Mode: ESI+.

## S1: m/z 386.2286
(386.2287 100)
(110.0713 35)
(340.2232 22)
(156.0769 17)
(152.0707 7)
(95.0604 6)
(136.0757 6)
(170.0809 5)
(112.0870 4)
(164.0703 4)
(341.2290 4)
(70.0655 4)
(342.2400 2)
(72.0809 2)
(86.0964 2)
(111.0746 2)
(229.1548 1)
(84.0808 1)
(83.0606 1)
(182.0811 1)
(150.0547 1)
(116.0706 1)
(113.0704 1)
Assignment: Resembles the [M+H]+ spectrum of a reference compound (CCCCCC(C)NC(Cc1cnc[nH]1)C(=O)O, m/z 254.1863); the precursor differs by +C5H8O4. Formula C18H31N3O6, [M+H]+. The formula is firmer than the structure. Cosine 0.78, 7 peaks. RT = 1.6 min.
Fragment ions: m/z 386.2287 C18H32N3O6+ precursor; m/z 342.2400 C17H32N3O4+ loss of CO2; m/z 340.2232 C17H30N3O4+ loss of CH2O2; m/z 156.0769 C6H10N3O2+; m/z 112.0870 C5H10N3+; m/z 110.0713 C5H8N3+; m/z 95.0604 C5H7N2+; m/z 83.0606 C4H7N2+

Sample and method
Sample origin: Rattus norvegicus
MS platform: Q Exactive
Study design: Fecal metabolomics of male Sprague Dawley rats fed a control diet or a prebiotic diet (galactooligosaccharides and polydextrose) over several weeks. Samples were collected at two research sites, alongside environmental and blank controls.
Material: feces
Data set: ONR RatStudy
